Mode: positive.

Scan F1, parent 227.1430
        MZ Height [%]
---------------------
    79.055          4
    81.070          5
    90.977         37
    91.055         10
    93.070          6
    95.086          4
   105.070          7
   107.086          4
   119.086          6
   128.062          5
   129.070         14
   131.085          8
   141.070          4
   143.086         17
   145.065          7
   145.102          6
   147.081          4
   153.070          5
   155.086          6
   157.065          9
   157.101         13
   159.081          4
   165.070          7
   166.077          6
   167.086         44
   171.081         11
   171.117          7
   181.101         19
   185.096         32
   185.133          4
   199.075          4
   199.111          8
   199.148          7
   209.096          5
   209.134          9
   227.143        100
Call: Ion formula C16H19O+; adduct and structure open. Confidence 1.00. Eluted at 5.0 min.
Peak assignments: 227.143 precursor; 209.134 C16H17+ loss of H2O; 199.148 C15H19+ loss of CO; 199.111 C14H15O+ loss of C2H4; 185.133 C14H17+ loss of C2H2O; 185.096 C13H13O+ loss of C3H6; 181.101 C14H13+ loss of C2H6O; 171.117 C13H15+ loss of C3H4O; 171.081 C12H11O+ loss of C4H8; 167.086 C13H11+ loss of C3H8O; 166.077 C13H10+•; 165.070 C13H9+ loss of C3H10O; 159.081 C11H11O+ loss of C5H8; 157.101 C12H13+ loss of C4H6O; 157.065 C11H9O+ loss of C5H10; 155.086 C12H11+ loss of C4H8O; 153.070 C12H9+ loss of C4H10O; 147.081 C10H11O+ loss of C6H8; 145.102 C11H13+ loss of C5H6O; 145.065 C10H9O+ loss of C6H10; 143.086 C11H11+ loss of C5H8O; 141.070 C11H9+ loss of C5H10O; 131.085 C10H11+ loss of C6H8O; 129.070 C10H9+ loss of C6H10O; 128.062 C10H8+•; 119.086 C9H11+; 107.086 C8H11+; 105.070 C8H9+; 95.086 C7H11+; 93.070 C7H9+; 91.055 C7H7+; 81.070 C6H9+; 79.055 C6H7+

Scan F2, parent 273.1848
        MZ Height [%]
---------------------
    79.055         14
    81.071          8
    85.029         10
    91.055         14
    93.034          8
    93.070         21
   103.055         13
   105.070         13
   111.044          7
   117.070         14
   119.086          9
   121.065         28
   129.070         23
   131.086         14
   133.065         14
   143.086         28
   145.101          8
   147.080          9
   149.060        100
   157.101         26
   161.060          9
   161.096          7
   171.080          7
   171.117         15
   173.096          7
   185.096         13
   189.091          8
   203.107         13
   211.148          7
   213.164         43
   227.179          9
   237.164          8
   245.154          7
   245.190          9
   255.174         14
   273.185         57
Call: Ion formula C18H25O2+; adduct and structure open. Confidence 0.99. Eluted at 4.8 min.
Peak assignments: 273.185 precursor; 255.174 C18H23O+ loss of H2O; 245.190 C17H25O+ loss of CO; 245.154 C16H21O2+ loss of C2H4; 237.164 C18H21+ loss of 2 H2O; 227.179 C17H23+ loss of CH2O2; 213.164 C16H21+ loss of C2H4O2; 211.148 C16H19+ loss of C2H6O2; 203.107 C13H15O2+ loss of C5H10; 189.091 C12H13O2+ loss of C6H12; 185.096 C13H13O+ loss of C5H12O; 173.096 C12H13O+; 171.117 C13H15+; 171.080 C12H11O+; 161.096 C11H13O+; 161.060 C10H9O2+; 157.101 C12H13+; 149.060 C9H9O2+; 147.080 C10H11O+; 145.101 C11H13+; 143.086 C11H11+; 133.065 C9H9O+; 131.086 C10H11+; 129.070 C10H9+; 121.065 C8H9O+; 119.086 C9H11+; 117.070 C9H9+; 111.044 C6H7O2+; 105.070 C8H9+; 103.055 C8H7+; 93.070 C7H9+; 93.034 C6H5O+; 91.055 C7H7+; 85.029 C4H5O2+; 81.071 C6H9+; 79.055 C6H7+

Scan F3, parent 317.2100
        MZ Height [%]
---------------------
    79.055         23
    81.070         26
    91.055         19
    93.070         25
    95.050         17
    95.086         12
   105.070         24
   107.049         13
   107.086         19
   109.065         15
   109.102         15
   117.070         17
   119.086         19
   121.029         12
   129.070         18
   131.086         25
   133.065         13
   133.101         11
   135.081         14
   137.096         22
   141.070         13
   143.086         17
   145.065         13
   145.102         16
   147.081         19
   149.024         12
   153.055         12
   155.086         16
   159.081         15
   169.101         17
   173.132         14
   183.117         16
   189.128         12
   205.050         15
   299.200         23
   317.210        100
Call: C20H28O3, [M+H]+: 9-hydroxy-1,4a-dimethyl-7-propan-2-yl-2,3,4,9,10,10a-hexahydrophenanthrene-1-carboxylic acid or an isomer (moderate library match). c12cc(C(C)C)ccc1C1(C)CCCC(C)(C(=O)O)C1CC2O The isomer CCCCC=CC=CC1=C(C=CCCCCC(=O)O)CCC1=O fits about as well. Compound class: Lipids and lipid-like molecules > Prenol lipids. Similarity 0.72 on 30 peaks. Eluted at 5.0 min.
Peak assignments: 317.210 precursor; 189.128 C13H17O+; 183.117 C14H15+; 173.132 C13H17+; 169.101 C13H13+; 159.081 C11H11O+; 155.086 C12H11+; 147.081 C10H11O+; 145.102 C11H13+; 145.065 C10H9O+; 143.086 C11H11+; 135.081 C9H11O+; 133.101 C10H13+; 133.065 C9H9O+; 131.086 C10H11+; 129.070 C10H9+; 119.086 C9H11+; 117.070 C9H9+; 109.102 C8H13+; 107.086 C8H11+; 105.070 C8H9+; 95.086 C7H11+; 95.050 C6H7O+; 93.070 C7H9+; 91.055 C7H7+; 81.070 C6H9+; 79.055 C6H7+

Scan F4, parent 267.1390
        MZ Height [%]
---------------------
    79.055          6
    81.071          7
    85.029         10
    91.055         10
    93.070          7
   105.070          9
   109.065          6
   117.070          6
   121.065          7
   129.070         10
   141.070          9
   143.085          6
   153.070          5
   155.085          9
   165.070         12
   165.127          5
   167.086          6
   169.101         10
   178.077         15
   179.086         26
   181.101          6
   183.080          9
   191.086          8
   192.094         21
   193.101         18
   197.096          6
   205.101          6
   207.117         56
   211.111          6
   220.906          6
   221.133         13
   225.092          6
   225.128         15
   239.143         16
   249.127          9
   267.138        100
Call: Ion formula C18H19O2+; adduct and structure open. Confidence 1.00. Eluted at 5.0 min.
Possible structures for C18H20O3 [M+H-H2O]+ (probability): Allogibberic acid, C=C1CC23CC1(O)CCC2c1cccc(C)c1C3C(=O)O (0.11); other (0.89)
Peak assignments: 267.138 precursor; 249.127 C18H17O+ loss of H2O; 239.143 C17H19O+ loss of CO; 225.128 C16H17O+ loss of C2H2O; 225.092 C15H13O2+ loss of C3H6; 221.133 C17H17+ loss of CH2O2; 211.111 C15H15O+ loss of C3H4O; 207.117 C16H15+ loss of C2H4O2; 205.101 C16H13+ loss of C2H6O2; 197.096 C14H13O+ loss of C4H6O; 193.101 C15H13+ loss of C3H6O2; 192.094 C15H12+•; 191.086 C15H11+ loss of C3H8O2; 183.080 C13H11O+ loss of C5H8O; 181.101 C14H13+ loss of C4H6O2; 179.086 C14H11+ loss of C4H8O2; 178.077 C14H10+•; 169.101 C13H13+ loss of C5H6O2; 167.086 C13H11+; 165.070 C13H9+; 155.085 C12H11+; 153.070 C12H9+; 143.085 C11H11+; 141.070 C11H9+; 129.070 C10H9+; 121.065 C8H9O+; 117.070 C9H9+; 109.065 C7H9O+; 105.070 C8H9+; 93.070 C7H9+; 91.055 C7H7+; 85.029 C4H5O2+; 81.071 C6H9+; 79.055 C6H7+

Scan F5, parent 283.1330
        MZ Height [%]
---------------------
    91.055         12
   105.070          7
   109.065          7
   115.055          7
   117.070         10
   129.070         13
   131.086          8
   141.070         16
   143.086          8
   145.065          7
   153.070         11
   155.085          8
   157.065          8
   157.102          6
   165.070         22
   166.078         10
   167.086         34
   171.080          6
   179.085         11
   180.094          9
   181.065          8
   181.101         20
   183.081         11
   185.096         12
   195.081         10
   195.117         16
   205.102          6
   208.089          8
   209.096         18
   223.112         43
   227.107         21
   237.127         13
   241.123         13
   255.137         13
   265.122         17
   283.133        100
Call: Ion formula C18H19O3+; adduct and structure open. Confidence 0.99. Eluted at 4.9 min.
Peak assignments: 283.133 precursor; 265.122 C18H17O2+ loss of H2O; 241.123 C16H17O2+ loss of C2H2O; 237.127 C17H17O+ loss of CH2O2; 227.107 C15H15O2+ loss of C3H4O; 223.112 C16H15O+ loss of C2H4O2; 209.096 C15H13O+ loss of C3H6O2; 208.089 C15H12O+•; 205.102 C16H13+ loss of C2H6O3; 195.117 C15H15+ loss of C3H4O3; 195.081 C14H11O+ loss of C4H8O2; 185.096 C13H13O+ loss of C5H6O2; 183.081 C13H11O+; 181.101 C14H13+; 181.065 C13H9O+; 180.094 C14H12+•; 179.085 C14H11+; 171.080 C12H11O+; 167.086 C13H11+; 166.078 C13H10+•; 165.070 C13H9+; 157.102 C12H13+; 157.065 C11H9O+; 155.085 C12H11+; 153.070 C12H9+; 145.065 C10H9O+; 143.086 C11H11+; 141.070 C11H9+; 131.086 C10H11+; 129.070 C10H9+; 117.070 C9H9+; 115.055 C9H7+; 109.065 C7H9O+; 105.070 C8H9+; 91.055 C7H7+

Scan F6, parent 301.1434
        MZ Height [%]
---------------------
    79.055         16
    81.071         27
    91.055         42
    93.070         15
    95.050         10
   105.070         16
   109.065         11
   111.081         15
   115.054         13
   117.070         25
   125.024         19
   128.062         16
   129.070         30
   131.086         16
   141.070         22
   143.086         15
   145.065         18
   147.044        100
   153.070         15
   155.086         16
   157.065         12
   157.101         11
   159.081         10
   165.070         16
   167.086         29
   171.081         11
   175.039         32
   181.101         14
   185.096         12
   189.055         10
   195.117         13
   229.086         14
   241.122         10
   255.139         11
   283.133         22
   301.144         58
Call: Ion formula C18H21O4+; adduct and structure open. Confidence 1.00. Eluted at 5.0 min.
Peak assignments: 301.144 precursor; 283.133 C18H19O3+ loss of H2O; 255.139 C17H19O2+ loss of CH2O2; 241.122 C16H17O2+ loss of C2H4O2; 229.086 C14H13O3+ loss of C4H8O; 195.117 C15H15+; 189.055 C11H9O3+; 185.096 C13H13O+; 181.101 C14H13+; 175.039 C10H7O3+; 171.081 C12H11O+; 167.086 C13H11+; 165.070 C13H9+; 159.081 C11H11O+; 157.101 C12H13+; 157.065 C11H9O+; 155.086 C12H11+; 153.070 C12H9+; 147.044 C9H7O2+; 145.065 C10H9O+; 143.086 C11H11+; 141.070 C11H9+; 131.086 C10H11+; 129.070 C10H9+; 128.062 C10H8+•; 125.024 C6H5O3+; 117.070 C9H9+; 115.054 C9H7+; 111.081 C7H11O+; 109.065 C7H9O+; 105.070 C8H9+; 95.050 C6H7O+; 93.070 C7H9+; 91.055 C7H7+; 81.071 C6H9+; 79.055 C6H7+

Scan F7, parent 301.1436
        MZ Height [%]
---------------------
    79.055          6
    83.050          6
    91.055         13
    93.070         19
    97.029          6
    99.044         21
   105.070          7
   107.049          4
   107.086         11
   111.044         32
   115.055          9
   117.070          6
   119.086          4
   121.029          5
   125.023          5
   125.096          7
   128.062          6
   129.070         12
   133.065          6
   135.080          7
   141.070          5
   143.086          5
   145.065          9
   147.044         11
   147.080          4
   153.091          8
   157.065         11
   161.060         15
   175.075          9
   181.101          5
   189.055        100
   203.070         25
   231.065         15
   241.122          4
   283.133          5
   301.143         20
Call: Ion formula C18H21O4+; adduct and structure open. Confidence 0.98. Eluted at 4.9 min.
Peak assignments: 301.143 precursor; 283.133 C18H19O3+ loss of H2O; 241.122 C16H17O2+ loss of C2H4O2; 231.065 C13H11O4+ loss of C5H10; 203.070 C12H11O3+ loss of C6H10O; 189.055 C11H9O3+; 181.101 C14H13+; 175.075 C11H11O2+; 161.060 C10H9O2+; 157.065 C11H9O+; 153.091 C9H13O2+; 147.044 C9H7O2+; 145.065 C10H9O+; 143.086 C11H11+; 141.070 C11H9+; 135.080 C9H11O+; 133.065 C9H9O+; 129.070 C10H9+; 125.096 C8H13O+; 125.023 C6H5O3+; 121.029 C7H5O2+; 119.086 C9H11+; 117.070 C9H9+; 115.055 C9H7+; 111.044 C6H7O2+; 107.086 C8H11+; 107.049 C7H7O+; 105.070 C8H9+; 99.044 C5H7O2+; 97.029 C5H5O2+; 93.070 C7H9+; 91.055 C7H7+; 83.050 C5H7O+; 79.055 C6H7+

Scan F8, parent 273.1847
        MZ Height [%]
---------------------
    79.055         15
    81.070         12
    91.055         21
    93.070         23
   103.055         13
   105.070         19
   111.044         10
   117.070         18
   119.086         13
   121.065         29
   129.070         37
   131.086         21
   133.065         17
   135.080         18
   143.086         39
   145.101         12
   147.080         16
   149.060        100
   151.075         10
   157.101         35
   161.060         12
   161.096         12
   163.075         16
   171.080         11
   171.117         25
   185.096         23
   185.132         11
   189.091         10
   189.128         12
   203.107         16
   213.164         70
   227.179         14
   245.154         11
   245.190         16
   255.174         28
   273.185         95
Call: Ion formula C18H25O2+; adduct and structure open. Confidence 0.99. Eluted at 4.9 min.
Peak assignments: 273.185 precursor; 255.174 C18H23O+ loss of H2O; 245.190 C17H25O+ loss of CO; 245.154 C16H21O2+ loss of C2H4; 227.179 C17H23+ loss of CH2O2; 213.164 C16H21+ loss of C2H4O2; 203.107 C13H15O2+ loss of C5H10; 189.128 C13H17O+ loss of C5H8O; 189.091 C12H13O2+ loss of C6H12; 185.132 C14H17+ loss of C4H8O2; 185.096 C13H13O+ loss of C5H12O; 171.117 C13H15+; 171.080 C12H11O+; 163.075 C10H11O2+; 161.096 C11H13O+; 161.060 C10H9O2+; 157.101 C12H13+; 151.075 C9H11O2+; 149.060 C9H9O2+; 147.080 C10H11O+; 145.101 C11H13+; 143.086 C11H11+; 135.080 C9H11O+; 133.065 C9H9O+; 131.086 C10H11+; 129.070 C10H9+; 121.065 C8H9O+; 119.086 C9H11+; 117.070 C9H9+; 111.044 C6H7O2+; 105.070 C8H9+; 103.055 C8H7+; 93.070 C7H9+; 91.055 C7H7+; 81.070 C6H9+; 79.055 C6H7+

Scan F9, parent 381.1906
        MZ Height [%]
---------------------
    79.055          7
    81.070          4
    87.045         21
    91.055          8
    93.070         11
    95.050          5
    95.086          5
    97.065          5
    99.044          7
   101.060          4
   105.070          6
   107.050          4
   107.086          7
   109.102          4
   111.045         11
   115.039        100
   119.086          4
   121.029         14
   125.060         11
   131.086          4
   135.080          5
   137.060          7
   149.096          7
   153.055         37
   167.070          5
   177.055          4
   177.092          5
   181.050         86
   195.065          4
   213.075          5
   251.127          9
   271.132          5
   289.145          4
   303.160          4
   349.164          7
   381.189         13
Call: Ion C20H29O7+, likely [M+H]+ of C20H28O7; structure open. Confidence 0.76. Eluted at 5.0 min.
Peak assignments: 381.189 precursor; 349.164 C19H25O6+ loss of CH4O; 303.160 C18H23O4+ loss of C2H6O3; 289.145 C17H21O4+ loss of C3H8O3; 271.132 C17H19O3+; 195.065 C10H11O4+; 181.050 C9H9O4+; 177.092 C11H13O2+; 177.055 C10H9O3+; 167.070 C9H11O3+; 153.055 C8H9O3+; 149.096 C10H13O+; 137.060 C8H9O2+; 135.080 C9H11O+; 131.086 C10H11+; 125.060 C7H9O2+; 121.029 C7H5O2+; 119.086 C9H11+; 115.039 C5H7O3+; 111.045 C6H7O2+; 107.086 C8H11+; 107.050 C7H7O+; 105.070 C8H9+; 101.060 C5H9O2+; 99.044 C5H7O2+; 97.065 C6H9O+; 95.086 C7H11+; 95.050 C6H7O+; 93.070 C7H9+; 91.055 C7H7+; 87.045 C4H7O2+; 81.070 C6H9+; 79.055 C6H7+

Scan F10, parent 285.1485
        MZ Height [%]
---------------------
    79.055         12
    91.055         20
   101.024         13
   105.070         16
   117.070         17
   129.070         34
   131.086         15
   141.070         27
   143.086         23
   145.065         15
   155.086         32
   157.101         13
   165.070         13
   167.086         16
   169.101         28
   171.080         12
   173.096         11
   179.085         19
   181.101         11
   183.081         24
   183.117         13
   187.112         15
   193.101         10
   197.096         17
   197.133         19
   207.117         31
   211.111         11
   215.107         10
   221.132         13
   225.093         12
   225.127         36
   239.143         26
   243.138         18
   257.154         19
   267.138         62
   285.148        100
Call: Ion formula C18H21O3+; adduct and structure open. Confidence 0.99. Eluted at 4.9 min.
Peak assignments: 285.148 precursor; 267.138 C18H19O2+ loss of H2O; 257.154 C17H21O2+ loss of CO; 243.138 C16H19O2+ loss of C2H2O; 239.143 C17H19O+ loss of CH2O2; 225.127 C16H17O+ loss of C2H4O2; 221.132 C17H17+ loss of CH2O2 + H2O; 215.107 C14H15O2+ loss of C4H6O; 211.111 C15H15O+ loss of C3H6O2; 207.117 C16H15+ loss of C2H6O3; 197.133 C15H17+ loss of C3H4O3; 197.096 C14H13O+ loss of C4H8O2; 193.101 C15H13+ loss of C3H8O3; 187.112 C13H15O+ loss of C5H6O2; 183.117 C14H15+; 183.081 C13H11O+; 181.101 C14H13+; 179.085 C14H11+; 173.096 C12H13O+; 171.080 C12H11O+; 169.101 C13H13+; 167.086 C13H11+; 165.070 C13H9+; 157.101 C12H13+; 155.086 C12H11+; 145.065 C10H9O+; 143.086 C11H11+; 141.070 C11H9+; 131.086 C10H11+; 129.070 C10H9+; 117.070 C9H9+; 105.070 C8H9+; 101.024 C4H5O3+; 91.055 C7H7+; 79.055 C6H7+

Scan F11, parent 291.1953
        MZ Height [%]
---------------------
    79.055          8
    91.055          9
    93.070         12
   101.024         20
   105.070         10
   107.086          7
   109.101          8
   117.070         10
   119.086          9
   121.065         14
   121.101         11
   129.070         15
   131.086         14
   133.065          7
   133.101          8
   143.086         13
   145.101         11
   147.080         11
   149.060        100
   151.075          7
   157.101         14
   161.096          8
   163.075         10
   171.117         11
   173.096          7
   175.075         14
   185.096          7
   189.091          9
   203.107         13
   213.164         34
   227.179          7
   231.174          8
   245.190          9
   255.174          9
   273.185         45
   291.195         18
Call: Ion formula C18H27O3+; adduct and structure open. Confidence 1.00. Eluted at 4.8 min.
Peak assignments: 291.195 precursor; 273.185 C18H25O2+ loss of H2O; 255.174 C18H23O+ loss of 2 H2O; 245.190 C17H25O+ loss of CH2O2; 231.174 C16H23O+ loss of C2H4O2; 227.179 C17H23+ loss of CH2O2 + H2O; 213.164 C16H21+ loss of C2H6O3; 203.107 C13H15O2+ loss of C5H12O; 189.091 C12H13O2+; 175.075 C11H11O2+; 173.096 C12H13O+; 171.117 C13H15+; 163.075 C10H11O2+; 161.096 C11H13O+; 157.101 C12H13+; 151.075 C9H11O2+; 149.060 C9H9O2+; 147.080 C10H11O+; 145.101 C11H13+; 143.086 C11H11+; 133.101 C10H13+; 133.065 C9H9O+; 131.086 C10H11+; 129.070 C10H9+; 121.101 C9H13+; 121.065 C8H9O+; 119.086 C9H11+; 117.070 C9H9+; 109.101 C8H13+; 107.086 C8H11+; 105.070 C8H9+; 101.024 C4H5O3+; 93.070 C7H9+; 91.055 C7H7+; 79.055 C6H7+

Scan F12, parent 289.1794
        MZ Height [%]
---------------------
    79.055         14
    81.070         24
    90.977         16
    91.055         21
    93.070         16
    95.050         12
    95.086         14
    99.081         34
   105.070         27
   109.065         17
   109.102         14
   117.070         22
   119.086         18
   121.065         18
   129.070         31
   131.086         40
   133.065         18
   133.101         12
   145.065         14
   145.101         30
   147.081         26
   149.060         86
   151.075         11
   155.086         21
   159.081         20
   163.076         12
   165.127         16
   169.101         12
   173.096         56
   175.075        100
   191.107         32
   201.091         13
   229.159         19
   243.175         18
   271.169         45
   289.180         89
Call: Ion formula C18H25O3+; adduct and structure open. Confidence 1.00. Eluted at 4.9 min.
Peak assignments: 289.180 precursor; 271.169 C18H23O2+ loss of H2O; 243.175 C17H23O+ loss of CH2O2; 229.159 C16H21O+ loss of C2H4O2; 201.091 C13H13O2+ loss of C5H12O; 191.107 C12H15O2+ loss of C6H10O; 175.075 C11H11O2+; 173.096 C12H13O+; 169.101 C13H13+; 165.127 C11H17O+; 163.076 C10H11O2+; 159.081 C11H11O+; 155.086 C12H11+; 151.075 C9H11O2+; 149.060 C9H9O2+; 147.081 C10H11O+; 145.101 C11H13+; 145.065 C10H9O+; 133.101 C10H13+; 133.065 C9H9O+; 131.086 C10H11+; 129.070 C10H9+; 121.065 C8H9O+; 119.086 C9H11+; 117.070 C9H9+; 109.102 C8H13+; 109.065 C7H9O+; 105.070 C8H9+; 99.081 C6H11O+; 95.086 C7H11+; 95.050 C6H7O+; 93.070 C7H9+; 91.055 C7H7+; 81.070 C6H9+; 79.055 C6H7+

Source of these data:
Organism or sample type: Stachytarpheta cayennensis
MS platform: Q Exactive
Sample: method: C18 reverse phase, positive mode, Q Exactive; extract: methanol-water (4:1); material: plant; latitude and longitude as deposited: 21.64 N, 158.07 W
Project: Waimea Supertransect Metabolomics samples
Tags: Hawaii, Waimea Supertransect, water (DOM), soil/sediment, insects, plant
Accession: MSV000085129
